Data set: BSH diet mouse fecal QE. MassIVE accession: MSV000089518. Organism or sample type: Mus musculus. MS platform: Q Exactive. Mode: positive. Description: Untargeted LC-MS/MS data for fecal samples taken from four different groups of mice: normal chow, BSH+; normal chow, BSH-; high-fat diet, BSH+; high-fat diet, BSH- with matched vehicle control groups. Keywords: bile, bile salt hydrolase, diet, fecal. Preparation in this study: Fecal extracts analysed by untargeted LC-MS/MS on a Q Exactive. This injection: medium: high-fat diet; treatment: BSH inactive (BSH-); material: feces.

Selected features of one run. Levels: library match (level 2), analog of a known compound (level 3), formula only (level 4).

{"id": 1, "selected_ion_mz": 189.1236, "precursor_charge": "1+", "rt_sec": 34, "productMz": [84.0447,84.0812,86.0969,90.0552,100.0758,102.0554,112.1126,114.0917,118.0869,126.0555,126.0916,129.0660,130.0501,130.1235,143.0903,144.0664,147.0770,154.1233,172.0622,172.0970,189.1238], "abundance": [30,6,3,8,14,6,5,7,3,4,16,4,100,3,4,5,6,5,9,61,32], "ion": ["C4H6NO+ (loss of C4H11NO2)","C5H10N+ (loss of C3H7NO3)","","C3H8NO2+ (loss of C5H9NO)","C5H10NO+ (loss of C3H7NO2)","C4H8NO2+ (loss of C4H9NO)","C7H14N+ (loss of CH3NO3)","C6H12NO+ (loss of C2H5NO2)","","","C7H12NO+ (loss of CH5NO2)","","C5H8NO3+ (loss of C3H9N)","","","C6H10NO3+ (loss of C2H7N)","C5H11N2O3+ (loss of C3H6)","","","C8H14NO3+ (loss of NH3)","C8H17N2O3+ precursor"]}
Call: Likely formula C8H16N2O3 ([M+H]+, ion C8H17N2O3+). (p = 0.93)

{"id": 2, "selected_ion_mz": 333.1776, "precursor_charge": "1+", "rt_sec": 35, "productMz": [86.0969,101.0711,106.0501,110.0714,127.0871,129.0658,129.1022,157.0974,159.0769,169.0974,173.0567,177.0873,183.1130,186.1242,214.1190,216.0984,217.0827,228.1346,234.1084,315.1674,333.1773], "abundance": [4,24,34,5,4,22,17,100,24,4,5,51,27,8,8,36,6,47,18,16,13], "ion": ["","C4H9N2O+","C3H8NO3+","C5H8N3+","","C5H9N2O2+","C6H13N2O+","C7H13N2O2+ (loss of C6H12N2O4)","C6H11N2O3+ (loss of C7H14N2O3)","C8H13N2O2+ (loss of C5H12N2O4)","C6H9N2O4+ (loss of C7H16N2O2)","C6H13N2O4+ (loss of C7H12N2O2)","C9H15N2O2+ (loss of C4H10N2O4)","C8H16N3O2+ (loss of C5H9NO4)","C9H16N3O3+ (loss of C4H9NO3)","C8H14N3O4+ (loss of C5H11NO2)","C8H13N2O5+ (loss of C5H12N2O)","C10H18N3O3+ (loss of C3H7NO3)","C8H16N3O5+ (loss of C5H9NO)","C13H23N4O5+ (loss of H2O)","C13H25N4O6+ precursor"]}
Call: Likely formula C13H24N4O6 ([M+H]+, ion C13H25N4O6+). (p = 0.96).
Candidates for C13H24N4O6 [M+H]+, with the chance of each: 22% CC(NC(=O)CNC(=O)C(N)C(C)C)C(=O)NC(CO)C(=O)O (in silico) | 78% something else

{"id": 3, "selected_ion_mz": 329.1824, "precursor_charge": "1+", "rt_sec": 36, "productMz": [87.0555,99.0920,100.0758,115.0866,116.0709,143.0814,151.0871,171.0766,186.1239,187.1080,195.0766,196.0606,196.1086,197.0924,212.1029,213.0872,214.1190,230.1140,329.1818], "abundance": [32,4,41,8,9,4,4,8,8,100,19,22,5,9,11,17,8,21,23], "ion": ["C3H7N2O+","C5H11N2+","C5H10NO+","C5H11N2O+","C5H10NO2+","C6H11N2O2+ (loss of C8H14N2O3)","","C7H11N2O3+ (loss of C7H14N2O2)","C8H16N3O2+ (loss of C6H9NO3)","C8H15N2O3+ (loss of C6H10N2O2)","C9H11N2O3+ (loss of C5H14N2O2)","C9H10NO4+ (loss of C5H15N3O)","C9H14N3O2+ (loss of C5H11NO3)","C9H13N2O3+ (loss of C5H12N2O2)","C9H14N3O3+ (loss of C5H11NO2)","C9H13N2O4+ (loss of C5H12N2O)","C9H16N3O3+ (loss of C5H9NO2)","C9H16N3O4+ (loss of C5H9NO)","C14H25N4O5+ precursor"]}
Call: Likely formula C14H24N4O5 ([M+H]+, ion C14H25N4O5+). (p = 0.98).
Candidates for C14H24N4O5 [M+H]+, with the chance of each: 15% Val-Asn-Pro, CC(C)C(N)C(=O)NC(CC(N)=O)C(=O)N1CCCC1C(=O)O | 8% NCCCCC(=O)NC(CC(N)=O)C(=O)N1CCCC1C(=O)O (in silico) | 77% something else

{"id": 4, "selected_ion_mz": 503.2835, "precursor_charge": "1+", "rt_sec": 36, "productMz": [83.0611,84.0446,84.0811,86.0967,101.0712,102.0556,129.0657,129.1024,130.0866,131.1182,141.1025,147.1131,155.1174,157.0985,175.1188,183.1126,200.1394,201.1236,216.0984,222.1256,227.0653,228.1339,229.1188,239.1508,240.1347,242.1505,257.1608,258.1458,260.1956,275.1715,276.1560,357.1753,388.2578,468.2527,486.2577,503.2847], "abundance": [3,16,18,22,29,5,5,29,12,4,4,13,3,2,3,5,8,40,4,3,2,2,10,8,8,2,12,23,3,6,3,4,4,3,7,100], "ion": ["C4H7N2+","C4H6NO+","C5H10N+","C5H12N+","C4H9N2O+","C4H8NO2+","C5H9N2O2+","C6H13N2O+","C6H12NO2+","C6H15N2O+","C7H13N2O+","C6H15N2O2+","C8H15N2O+","","C6H15N4O2+","C9H15N2O2+","C9H18N3O2+","C9H17N2O3+","C8H14N3O4+","","","C10H18N3O3+","C10H17N2O4+","C11H19N4O2+","C11H18N3O3+","C11H20N3O3+","C11H21N4O3+","C11H20N3O4+","","C11H23N4O4+","C11H22N3O5+","","","","C21H36N5O8+ (loss of NH3)","C21H39N6O8+ precursor"]}
Call: Likely formula C21H38N6O8 ([M+H]+, ion C21H39N6O8+). (p = 0.98).
Candidates for C21H38N6O8 [M+H]+, with the chance of each: 11% CC(C)CC(NC(=O)C(N)CC(=O)O)C(=O)NC(CCC(N)=O)C(=O)NC(CCCCN)C(=O)O (in silico) | 7% CCC(C)C(NC(=O)C(N)CC(=O)O)C(=O)NC(CCC(N)=O)C(=O)NC(CCCCN)C(=O)O (in silico) | 82% something else

{"id": 5, "selected_ion_mz": 326.1823, "precursor_charge": "1+", "rt_sec": 37, "productMz": [110.0714,122.0714,136.0760,150.0663,156.0774,166.0615,167.0930,178.0613,195.0879,213.0985,223.1557,251.1504,269.1609,291.1454,308.1721,326.1831], "abundance": [34,26,5,18,4,6,42,50,100,7,6,6,8,15,5,19], "ion": ["C5H8N3+","C6H8N3+","C8H10NO+ (loss of C6H14N4O3)","C7H8N3O+ (loss of C7H16N2O3)","","C7H8N3O2+ (loss of C7H16N2O2)","C7H11N4O+ (loss of C7H13NO3)","C8H8N3O2+ (loss of C6H16N2O2)","C8H11N4O2+ (loss of C6H13NO2)","C8H13N4O3+ (loss of C6H11NO)","C11H19N4O+ (loss of C3H5NO3)","C12H19N4O2+ (loss of C2H5NO2)","C12H21N4O3+ (loss of C2H3NO)","C14H19N4O3+ (loss of H2O + NH3)","C14H22N5O3+ (loss of H2O)","C14H24N5O4+ precursor"]}
Call: Likely formula C14H23N5O4 ([M+H]+, ion C14H24N5O4+). Likely class: Polypeptides. (p = 1.00).
Candidates for C14H23N5O4 [M+H]+, with the chance of each: 8% CC(C)CC(NC(=O)C(Cc1cnc[nH]1)NC(=O)CN)C(=O)O | 3% CCC(C)C(NC(=O)C(Cc1cnc[nH]1)NC(=O)CN)C(=O)O | 89% something else

{"id": 6, "selected_ion_mz": 455.2251, "precursor_charge": "1+", "rt_sec": 37, "productMz": [82.0739,86.0967,102.0551,110.0714,156.0770,171.1132,209.1399,221.1034,237.1352,240.7592,249.0982,267.1096,307.1812,336.6538,342.1421,455.2256], "abundance": [5,14,9,67,100,7,7,7,10,5,14,11,6,5,11,44], "ion": ["","C5H12N+","C4H8NO2+","C5H8N3+","C6H10N3O2+","C8H15N2O2+","C10H17N4O+","C10H13N4O2+","C11H17N4O2+","","","C11H15N4O4+ (loss of C8H16N2O3)","","","C13H20N5O6+ (loss of C6H11NO)","C19H31N6O7+ precursor"]}
Call: Likely formula C19H30N6O7 ([M+H]+, ion C19H31N6O7+). Likely class: Polypeptides. (p = 0.98)

{"id": 7, "selected_ion_mz": 182.0815, "precursor_charge": "1+", "rt_sec": 37, "productMz": [91.0543,119.0492,123.0441,136.0758,147.0441,165.0547,182.0813], "abundance": [8,23,36,100,21,46,5], "ion": ["C7H7+ (loss of C2H5NO3)","C8H7O+ (loss of CH5NO2)","C7H7O2+ (loss of C2H5NO)","C8H10NO+ (loss of CH2O2)","C9H7O2+ (loss of H2O + NH3)","C9H9O3+ (loss of NH3)","C9H12NO3+ precursor"]}
Call: Putatively Tyrosine (C9H11NO3, [M+H]+): c1(O)ccc(CC(N)C(=O)O)cc1

{"id": 8, "selected_ion_mz": 246.1456, "precursor_charge": "1+", "rt_sec": 38, "productMz": [83.0606,84.0446,86.0967,90.0551,101.0712,129.0658,129.1024,147.0766,157.0975,182.1162,183.1129,200.1285,201.1235,228.1361,229.1182,246.1453], "abundance": [4,5,20,25,8,4,40,94,100,3,11,9,11,13,6,16], "ion": ["","C4H6NO+ (loss of C6H14N2O3)","C5H12N+ (loss of C5H8N2O4)","C3H8NO2+ (loss of C7H12N2O2)","C4H9N2O+ (loss of C6H11NO3)","","C6H13N2O+ (loss of C4H7NO3)","C5H11N2O3+ (loss of C5H9NO)","C7H13N2O2+ (loss of C3H7NO2)","","C9H15N2O2+ (loss of CH5NO2)","","C9H17N2O3+ (loss of CH3NO)","","C10H17N2O4+ (loss of NH3)","C10H20N3O4+ precursor"]}
Call: Likely formula C10H19N3O4 ([M+H]+, ion C10H20N3O4+). Likely class: Carboxylic acids and derivatives. (p = 0.98)

{"id": 9, "selected_ion_mz": 215.1396, "precursor_charge": "1+", "rt_sec": 39, "productMz": [100.0757,116.0707,198.1127,215.1394], "abundance": [4,40,100,18], "ion": ["","C5H10NO2+ (loss of C5H9NO)","C10H16NO3+ (loss of NH3)","C10H19N2O3+ precursor"]}
Call: Likely formula C10H18N2O3 ([M+H]+, ion C10H19N2O3+). Likely class: Carboxylic acids and derivatives. (p = 1.00)

{"id": 10, "selected_ion_mz": 413.2149, "precursor_charge": "1+", "rt_sec": 39, "productMz": [93.0448,110.0714,152.0822,173.1289,179.0924,180.0771,201.1230,207.0882,225.0984,290.1607,302.1635,338.1825,395.2052,413.2131], "abundance": [3,100,6,7,3,3,5,5,38,9,4,3,18,21], "ion": ["","C5H8N3+","C7H10N3O+","C8H17N2O2+","","","C9H17N2O3+","C9H11N4O2+","C9H13N4O3+ (loss of C8H16N2O3)","","","","C17H27N6O5+ (loss of H2O)","C17H29N6O6+ precursor"]}
Call: Likely formula C17H28N6O6 ([M+H]+, ion C17H29N6O6+). Likely class: Polypeptides. (p = 0.99).
Candidates for C17H28N6O6 [M+H]+, with the chance of each: 16% CC(C)CC(NC(=O)C(CO)NC(=O)C(N)Cc1cnc[nH]1)C(=O)NCC(=O)O (in silico) | 7% CCC(C)C(NC(=O)C(CO)NC(=O)C(N)Cc1cnc[nH]1)C(=O)NCC(=O)O (in silico) | 77% something else

{"id": 11, "selected_ion_mz": 174.1240, "precursor_charge": "1+", "rt_sec": 39, "productMz": [82.0652,82.9896,86.0600,86.0967,87.0443,87.1000,88.0870,101.0235,104.0707,110.0600,114.0553,125.0714,128.0708,128.1071,133.1055,138.0551,139.0392,143.0818,156.0658,174.1241], "abundance": [1,1,4,3,16,3,2,3,10,1,1,1,2,1,1,4,2,4,10,100], "ion": ["","","C4H8NO+ (loss of C3H8N2O)","C5H12N+ (loss of C2H4N2O2)","C4H7O2+ (loss of C3H9N3)","","C3H10N3+ (loss of C4H6O2)","","C4H10NO2+ (loss of C3H6N2)","C6H8NO+ (loss of CH8N2O)","C5H8NO2+ (loss of C2H8N2)","C6H9N2O+ (loss of CH7NO)","C6H10NO2+ (loss of CH6N2)","","","","","C6H11N2O2+ (loss of CH5N)","","C7H16N3O2+ precursor"]}
Call: Likely formula C7H15N3O2 ([M+H]+, ion C7H16N3O2+). Likely class: Carboxylic acids and derivatives. (p = 0.93).
Candidates for C7H15N3O2 [M+H]+, with the chance of each: 23% CN=C(NC)NCCCC(=O)O (in silico) | 77% something else

{"id": 12, "selected_ion_mz": 316.1870, "precursor_charge": "1+", "rt_sec": 40, "productMz": [84.0811,86.0963,100.0757,116.0704,129.1025,137.0463,169.1342,184.9800,197.1283,199.1084,217.1187,273.1750,299.1607,316.1867], "abundance": [3,3,7,6,4,7,5,8,6,4,100,5,44,40], "ion": ["","","C5H10NO+","C5H10NO2+","","","C9H17N2O+ (loss of C5H9NO4)","","C10H17N2O2+ (loss of C4H9NO3)","","C9H17N2O4+ (loss of C5H9NO)","","C14H23N2O5+ (loss of NH3)","C14H26N3O5+ precursor"]}
Call: Likely formula C14H25N3O5 ([M+H]+, ion C14H26N3O5+). Likely class: Carboxylic acids and derivatives. (p = 0.96)
